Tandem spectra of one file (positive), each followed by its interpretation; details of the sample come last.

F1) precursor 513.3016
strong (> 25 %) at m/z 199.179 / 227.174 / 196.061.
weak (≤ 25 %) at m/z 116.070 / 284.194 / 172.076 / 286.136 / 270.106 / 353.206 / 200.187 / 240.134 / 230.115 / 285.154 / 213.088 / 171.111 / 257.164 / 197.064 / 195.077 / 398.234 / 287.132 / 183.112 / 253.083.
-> Ion C23H41N6O7+, likely [M+H]+ of C23H40N6O7; structure open. Likely class: Polypeptides. Eluted at 162 s.
Annotated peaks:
- 116.070: C5H10NO2+
- 172.076: C11H10NO+
- 183.112: C9H15N2O2+
- 195.077: C9H11N2O3+
- 200.187: C9H22N5+
- 240.134: C11H18N3O3+
- 257.164: C16H21N2O+
- 270.106: C6H16N5O7+
- 284.194: C9H26N5O5+
- 286.136: C7H20N5O7+
- 287.132: C6H19N6O7+

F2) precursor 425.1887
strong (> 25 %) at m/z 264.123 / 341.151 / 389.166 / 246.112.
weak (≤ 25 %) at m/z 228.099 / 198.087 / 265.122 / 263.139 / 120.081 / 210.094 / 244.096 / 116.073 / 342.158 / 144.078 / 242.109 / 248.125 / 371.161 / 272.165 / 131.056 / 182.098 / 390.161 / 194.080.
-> Ion C20H29N2O8+, likely [M+H]+ of C20H28N2O8; structure open. Likely class: Carboxylic acids and derivatives. Eluted at 198 s.
Annotated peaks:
- 120.081: C8H10N+
- 182.098: C13H12N+
- 228.099: C11H16O5+•
- 244.096: C14H14NO3+
- 246.112: C14H16NO3+
- 263.139: C14H19N2O3+
- 264.123: C14H18NO4+
- 265.122: C18H17O2+
- 272.165: C17H22NO2+
- 341.151: C19H21N2O4+ loss of CH8O4
- 342.158: C19H22N2O4+•
- 371.161: C20H23N2O5+ loss of 3 H2O
Structure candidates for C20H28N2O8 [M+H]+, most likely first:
- O=C(CNC(Cc1ccccc1)C(=O)N1CCCC1C(=O)O)C(O)C(O)C(O)CO (in silico) (0.19)
- O=C(O)C1CCCN1C(=O)C(Cc1ccccc1)NCC1(O)OC(CO)C(O)C1O (in silico) (0.04)
- other (0.77)

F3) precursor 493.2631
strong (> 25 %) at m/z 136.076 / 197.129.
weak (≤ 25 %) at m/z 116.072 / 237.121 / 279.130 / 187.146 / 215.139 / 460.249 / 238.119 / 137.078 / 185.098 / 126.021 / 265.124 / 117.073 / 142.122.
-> Ion C24H37N4O7+, likely [M+H]+ of C24H36N4O7; structure open. Eluted at 206 s.
Annotated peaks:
- 116.072: C5H10NO2+
- 136.076: C8H10NO+
- 142.122: C8H16NO+
- 185.098: C13H13O+
- 197.129: C10H17N2O2+
- 215.139: C10H19N2O3+
- 238.119: C11H16N3O3+
- 265.124: C18H17O2+
- 279.130: C9H19N4O6+

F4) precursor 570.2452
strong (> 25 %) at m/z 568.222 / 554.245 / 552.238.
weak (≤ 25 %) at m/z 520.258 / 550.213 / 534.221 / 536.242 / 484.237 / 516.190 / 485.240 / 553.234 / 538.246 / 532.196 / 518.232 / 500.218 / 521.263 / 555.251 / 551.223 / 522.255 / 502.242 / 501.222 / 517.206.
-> Unknown. Eluted at 227 s.

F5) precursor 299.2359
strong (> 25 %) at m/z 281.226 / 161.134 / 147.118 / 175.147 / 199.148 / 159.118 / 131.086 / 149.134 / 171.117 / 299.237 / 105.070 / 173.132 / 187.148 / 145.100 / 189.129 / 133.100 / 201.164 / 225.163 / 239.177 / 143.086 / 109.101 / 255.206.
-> Ion formula C21H31O+; adduct and structure open. Likely class: Steroids and steroid derivatives. Eluted at 295 s.
Annotated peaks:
- 105.070: C8H9+
- 109.101: C8H13+
- 131.086: C10H11+
- 133.100: C10H13+
- 143.086: C11H11+
- 147.118: C11H15+
- 159.118: C12H15+
- 161.134: C12H17+
- 171.117: C13H15+
- 173.132: C13H17+
- 175.147: C13H19+
- 187.148: C14H19+
- 189.129: C13H17O+
- 199.148: C15H19+
- 201.164: C15H21+ loss of C6H10O
- 225.163: C17H21+ loss of C4H10O
- 281.226: C21H29+ loss of H2O
- 299.237: precursor

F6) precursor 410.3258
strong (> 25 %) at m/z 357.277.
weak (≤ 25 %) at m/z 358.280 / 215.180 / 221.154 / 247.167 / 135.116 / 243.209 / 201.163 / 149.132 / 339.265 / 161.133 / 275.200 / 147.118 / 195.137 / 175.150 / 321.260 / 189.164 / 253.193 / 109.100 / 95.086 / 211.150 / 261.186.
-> Tentative: Deoxycholic acid (C24H40O4, [M+NH4]+), CC(CCC(=O)O)C1CCC2C3CCC4CC(O)CCC4(C)C3CC(O)C12C, or a close isomer. Could also be ChenoDeoxyCholic acid (CC(CCC(=O)O)C1CCC2C3C(O)CC4CC(O)CCC4(C)C3CCC12C). Belongs to Steroids and steroid derivatives. Eluted at 337 s.
Annotated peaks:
- 95.086: C7H11+
- 109.100: C8H13+
- 135.116: C10H15+
- 147.118: C11H15+
- 149.132: C11H17+
- 161.133: C12H17+
- 189.164: C14H21+
- 201.163: C15H21+
- 215.180: C16H23+
- 221.154: C14H21O2+
- 321.260: C24H33+ loss of H11NO4
- 357.277: C24H37O2+ loss of 2 H2O + NH3

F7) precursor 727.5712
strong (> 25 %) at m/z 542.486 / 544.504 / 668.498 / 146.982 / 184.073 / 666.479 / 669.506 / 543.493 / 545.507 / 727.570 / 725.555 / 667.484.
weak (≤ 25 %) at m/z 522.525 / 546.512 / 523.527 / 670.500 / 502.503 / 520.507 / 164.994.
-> Ion C39H81N2NaO6P+, likely [M+Na]+ of C39H81N2O6P; structure open. Likely class: Sphingolipids. Eluted at 442 s.
Annotated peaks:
- 146.982: C2H5NaO4P+
- 522.525: C34H68NO2+
- 668.498: C36H72NNaO6P+ loss of C3H9N
- 727.570: precursor

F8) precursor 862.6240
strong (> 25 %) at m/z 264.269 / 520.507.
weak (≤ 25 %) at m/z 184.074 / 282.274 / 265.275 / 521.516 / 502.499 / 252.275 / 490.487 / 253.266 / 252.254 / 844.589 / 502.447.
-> Ion C46H88NO13+, likely [M+H]+ of C46H87NO13; structure open. Likely class: Sphingolipids. Eluted at 499 s.
Annotated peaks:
- 184.074: C9H12O4+•
- 264.269: C18H34N+
- 502.447: C29H60NO5+
- 502.499: C34H64NO+
- 520.507: C34H66NO2+

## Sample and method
Source given for the study: animalia
Acquired on: maXis
Preparation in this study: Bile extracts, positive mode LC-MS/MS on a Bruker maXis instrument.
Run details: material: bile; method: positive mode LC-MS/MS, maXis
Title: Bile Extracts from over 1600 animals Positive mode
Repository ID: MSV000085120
